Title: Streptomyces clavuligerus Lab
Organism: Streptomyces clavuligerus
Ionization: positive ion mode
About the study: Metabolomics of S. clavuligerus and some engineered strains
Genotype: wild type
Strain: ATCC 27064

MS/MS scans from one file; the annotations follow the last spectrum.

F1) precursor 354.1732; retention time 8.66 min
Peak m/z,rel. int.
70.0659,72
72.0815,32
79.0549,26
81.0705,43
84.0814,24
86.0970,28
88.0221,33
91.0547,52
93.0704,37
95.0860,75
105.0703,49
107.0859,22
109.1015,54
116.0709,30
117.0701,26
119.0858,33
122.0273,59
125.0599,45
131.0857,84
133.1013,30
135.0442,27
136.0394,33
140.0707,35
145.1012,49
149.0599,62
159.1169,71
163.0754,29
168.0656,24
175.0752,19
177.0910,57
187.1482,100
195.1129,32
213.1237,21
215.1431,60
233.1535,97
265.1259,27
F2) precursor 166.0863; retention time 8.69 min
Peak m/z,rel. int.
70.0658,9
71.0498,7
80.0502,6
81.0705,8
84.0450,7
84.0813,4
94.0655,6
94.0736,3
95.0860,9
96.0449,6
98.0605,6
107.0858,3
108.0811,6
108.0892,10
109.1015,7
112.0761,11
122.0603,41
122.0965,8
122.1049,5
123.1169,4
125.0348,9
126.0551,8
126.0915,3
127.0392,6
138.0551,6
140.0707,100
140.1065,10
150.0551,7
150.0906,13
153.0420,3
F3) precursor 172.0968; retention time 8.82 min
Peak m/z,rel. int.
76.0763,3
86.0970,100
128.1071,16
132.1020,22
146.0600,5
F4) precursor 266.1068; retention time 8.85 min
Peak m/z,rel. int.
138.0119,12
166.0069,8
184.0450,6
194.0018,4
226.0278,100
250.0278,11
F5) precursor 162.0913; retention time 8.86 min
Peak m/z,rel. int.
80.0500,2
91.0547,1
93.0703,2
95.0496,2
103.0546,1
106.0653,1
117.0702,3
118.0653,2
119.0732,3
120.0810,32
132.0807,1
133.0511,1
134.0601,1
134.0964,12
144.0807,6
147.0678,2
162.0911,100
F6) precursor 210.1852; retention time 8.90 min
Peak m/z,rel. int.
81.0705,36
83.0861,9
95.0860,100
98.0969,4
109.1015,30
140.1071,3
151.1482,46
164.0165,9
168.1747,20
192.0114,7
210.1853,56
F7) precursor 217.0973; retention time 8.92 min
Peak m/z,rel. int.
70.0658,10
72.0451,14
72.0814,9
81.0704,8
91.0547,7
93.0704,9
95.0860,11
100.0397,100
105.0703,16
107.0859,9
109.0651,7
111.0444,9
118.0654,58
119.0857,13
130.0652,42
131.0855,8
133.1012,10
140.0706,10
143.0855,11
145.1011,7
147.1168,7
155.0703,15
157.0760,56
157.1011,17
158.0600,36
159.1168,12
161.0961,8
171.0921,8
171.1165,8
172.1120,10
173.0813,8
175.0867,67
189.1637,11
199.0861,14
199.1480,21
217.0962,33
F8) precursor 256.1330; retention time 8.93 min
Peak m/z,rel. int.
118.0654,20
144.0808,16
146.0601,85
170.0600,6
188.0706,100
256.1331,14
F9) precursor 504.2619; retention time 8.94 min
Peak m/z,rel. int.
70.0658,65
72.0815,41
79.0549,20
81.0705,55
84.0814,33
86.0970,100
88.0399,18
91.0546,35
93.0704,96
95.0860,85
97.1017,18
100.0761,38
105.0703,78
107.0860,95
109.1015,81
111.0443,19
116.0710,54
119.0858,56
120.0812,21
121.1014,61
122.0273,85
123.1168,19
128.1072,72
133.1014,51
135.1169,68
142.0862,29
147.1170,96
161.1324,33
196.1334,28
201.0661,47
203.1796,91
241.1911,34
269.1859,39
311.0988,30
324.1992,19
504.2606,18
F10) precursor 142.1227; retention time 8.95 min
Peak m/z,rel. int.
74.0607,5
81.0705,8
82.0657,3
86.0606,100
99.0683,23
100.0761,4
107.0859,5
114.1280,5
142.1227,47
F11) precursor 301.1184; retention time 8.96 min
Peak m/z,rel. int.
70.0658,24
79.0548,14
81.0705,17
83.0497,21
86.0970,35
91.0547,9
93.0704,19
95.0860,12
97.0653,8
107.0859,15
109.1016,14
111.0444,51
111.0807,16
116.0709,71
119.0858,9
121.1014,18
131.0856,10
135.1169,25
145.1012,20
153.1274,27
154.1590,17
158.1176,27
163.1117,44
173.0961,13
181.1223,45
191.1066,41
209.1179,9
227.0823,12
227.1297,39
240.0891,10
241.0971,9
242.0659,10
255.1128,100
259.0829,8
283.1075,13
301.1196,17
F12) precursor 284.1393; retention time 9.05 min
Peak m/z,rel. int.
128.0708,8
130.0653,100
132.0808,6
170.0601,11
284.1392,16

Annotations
F1 (354.1732): Ion C18H28NO4S+, likely [M+H]+ of C18H27NO4S; structure open.
Candidates for C18H27NO4S [M+H]+, with the chance of each: C=C1CCCC2(C)CC3OC(=O)C(CSCC(N)C(=O)O)C3CC12: 0.28; CC1=CC2OC(=O)C(CSCC(N)C(=O)O)C2CCC(C)=CCC1: 0.06; other: 0.66
Annotated peaks: 70.0659: C4H8N+; 72.0815: C4H10N+; 79.0549: C6H7+; 81.0705: C6H9+; 84.0814: C5H10N+; 86.0970: C5H12N+; 88.0221: C3H6NS+; 91.0547: C7H7+; 93.0704: C7H9+; 95.0860: C7H11+; 105.0703: C8H9+; 107.0859: C8H11+; 109.1015: C8H13+; 116.0709: C5H10NO2+; 117.0701: C9H9+; 119.0858: C9H11+; 122.0273: C3H8NO2S+; 125.0599: C7H9O2+; 131.0857: C10H11+; 133.1013: C10H13+; 135.0442: C8H7O2+; 136.0394: C7H6NO2+; 140.0707: C7H10NO2+; 145.1012: C11H13+; 149.0599: C9H9O2+; 159.1169: C12H15+; 163.0754: C10H11O2+; 168.0656: C8H10NO3+; 175.0752: C11H11O2+; 177.0910: C11H13O2+; 187.1482: C14H19+; 215.1431: C15H19O+; 233.1535: C15H21O2+; 265.1259: C15H21O2S+ (loss of C3H7NO2)
F2 (166.0863): Ion formula C9H12NO2+; adduct and structure open.
Annotated peaks: 70.0658: C4H8N+ (loss of C5H4O2); 71.0498: C4H7O+ (loss of C5H5NO); 80.0502: C5H6N+ (loss of C4H6O2); 81.0705: C6H9+ (loss of C3H3NO2); 84.0450: C4H6NO+ (loss of C5H6O); 94.0655: C6H8N+ (loss of C3H4O2); 95.0860: C7H11+ (loss of C2HNO2); 96.0449: C5H6NO+ (loss of C4H6O); 98.0605: C5H8NO+ (loss of C4H4O); 108.0811: C7H10N+ (loss of C2H2O2); 112.0761: C6H10NO+ (loss of C3H2O); 122.0603: C7H8NO+ (loss of C2H4O); 122.0965: C8H12N+ (loss of CO2); 126.0551: C6H8NO2+ (loss of C3H4); 138.0551: C7H8NO2+ (loss of C2H4); 140.0707: C7H10NO2+ (loss of C2H2); 150.0551: C8H8NO2+ (loss of CH4)
F3 (172.0968): Ion formula C8H14NO3+; adduct and structure open.
Annotated peaks: 86.0970: C5H12N+ (loss of C3H2O3); 128.1071: C7H14NO+ (loss of CO2)
F4 (266.1068): Unassigned.
F5 (162.0913): Ion formula C10H12NO+; adduct and structure open. (p = 1.00).
Annotated peaks: 80.0500: C5H6N+ (loss of C5H6O); 91.0547: C7H7+ (loss of C3H5NO); 93.0703: C7H9+ (loss of C3H3NO); 95.0496: C6H7O+ (loss of C4H5N); 117.0702: C9H9+ (loss of CH3NO); 118.0653: C8H8N+ (loss of C2H4O); 120.0810: C8H10N+ (loss of C2H2O); 134.0964: C9H12N+ (loss of CO); 144.0807: C10H10N+ (loss of H2O); 162.0911: precursor
F6 (210.1852): Ion formula C13H24NO+; adduct and structure open.
Candidates for C13H23NO [M+H]+, with the chance of each: N-[(2E,4E)-undeca-2,4-dienyl]acetamide, CCCCCCC=CC=CCNC(C)=O: 0.18; other: 0.82
Annotated peaks: 81.0705: C6H9+; 83.0861: C6H11+; 95.0860: C7H11+; 98.0969: C6H12N+; 109.1015: C8H13+; 151.1482: C11H19+ (loss of C2H5NO); 168.1747: C11H22N+ (loss of C2H2O); 210.1853: precursor
F7 (217.0973): Ion formula C12H13N2O2+; adduct and structure open. Likely class: Indoles and derivatives. (p = 1.00).
Annotated peaks: 70.0658: C4H8N+; 72.0451: C3H6NO+; 81.0704: C6H9+; 91.0547: C7H7+; 93.0704: C7H9+; 100.0397: C4H6NO2+; 105.0703: C8H9+; 107.0859: C8H11+; 109.0651: C7H9O+; 111.0444: C6H7O2+; 118.0654: C8H8N+ (loss of C4H5NO2); 119.0857: C9H11+ (loss of C3H2N2O2); 130.0652: C9H8N+ (loss of C3H5NO2); 131.0855: C10H11+ (loss of C2H2N2O2); 133.1012: C10H13+ (loss of C2N2O2); 140.0706: C7H10NO2+ (loss of C5H3N); 143.0855: C11H11+ (loss of CH2N2O2); 145.1011: C11H13+ (loss of CN2O2); 157.0760: C10H9N2+ (loss of C2H4O2); 158.0600: C10H8NO+ (loss of C2H5NO); 161.0961: C11H13O+ (loss of CN2O); 171.0921: C11H11N2+ (loss of CH2O2); 175.0867: C10H11N2O+ (loss of C2H2O); 199.0861: C12H11N2O+ (loss of H2O); 217.0962: precursor
F8 (256.1330): Ion formula C16H18NO2+; adduct and structure open.
Annotated peaks: 118.0654: C8H8N+; 144.0808: C10H10N+; 146.0601: C9H8NO+; 170.0600: C11H8NO+ (loss of C5H10O); 188.0706: C11H10NO2+ (loss of C5H8); 256.1331: precursor
F9 (504.2619): Ion C24H42NO8S+, likely [M+H]+ of C24H41NO8S; structure open. Likely class: Prenol lipids. (p = 0.95).
Annotated peaks: 70.0658: C4H8N+; 72.0815: C4H10N+; 79.0549: C6H7+; 81.0705: C6H9+; 84.0814: C5H10N+; 86.0970: C5H12N+; 88.0399: C3H6NO2+; 91.0546: C7H7+; 93.0704: C7H9+; 95.0860: C7H11+; 97.1017: C7H13+; 100.0761: C5H10NO+; 105.0703: C8H9+; 107.0860: C8H11+; 109.1015: C8H13+; 111.0443: C6H7O2+; 116.0710: C5H10NO2+; 119.0858: C9H11+; 120.0812: C8H10N+; 121.1014: C9H13+; 122.0273: C3H8NO2S+; 123.1168: C9H15+; 128.1072: C7H14NO+; 133.1014: C10H13+; 135.1169: C10H15+; 142.0862: C7H12NO2+; 147.1170: C11H15+; 161.1324: C12H17+; 196.1334: C11H18NO2+; 203.1796: C15H23+; 324.1992: C18H30NO2S+; 504.2606: precursor
F10 (142.1227): Ion formula C8H16NO+; adduct and structure open.
Annotated peaks: 74.0607: C3H8NO+ (loss of C5H8); 81.0705: C6H9+ (loss of C2H7NO); 86.0606: C4H8NO+ (loss of C4H8); 107.0859: C8H11+ (loss of H2O + NH3); 114.1280: C7H16N+ (loss of CO); 142.1227: precursor
F11 (301.1184): Tentative composition C16H17N2O4+. (p = 0.85).
Annotated peaks: 70.0658: C4H8N+; 79.0548: C6H7+; 81.0705: C6H9+; 83.0497: C5H7O+; 91.0547: C7H7+; 93.0704: C7H9+; 95.0860: C7H11+; 97.0653: C6H9O+; 107.0859: C8H11+; 109.1016: C8H13+; 111.0444: C6H7O2+; 111.0807: C7H11O+; 116.0709: C5H10NO2+; 119.0858: C9H11+; 121.1014: C9H13+; 131.0856: C10H11+; 145.1012: C11H13+; 173.0961: C12H13O+; 191.1066: C12H15O2+; 227.0823: C13H11N2O2+ (loss of C3H6O2); 227.1297: C15H17NO+•; 240.0891: C14H12N2O2+•; 241.0971: C14H13N2O2+ (loss of C2H4O2); 255.1128: C15H15N2O2+ (loss of CH2O2); 283.1075: C16H15N2O3+ (loss of H2O); 301.1196: precursor
F12 (284.1393): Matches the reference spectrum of cyclo(L-Trp-L-Pro). Formula C16H17N3O2, ion [M+H]+, structure O=C1NC(Cc2c[nH]c3ccccc23)C(=O)N2CCCC12. Class: Organic acids and derivatives > Carboxylic acids and derivatives.
Annotated peaks: 130.0653: C9H8N+ indolylmethyl (quinolinium); 132.0808: C9H10N+ (*Cc1c[nH]c2ccccc12); 170.0601: C11H8NO+; 284.1392: precursor
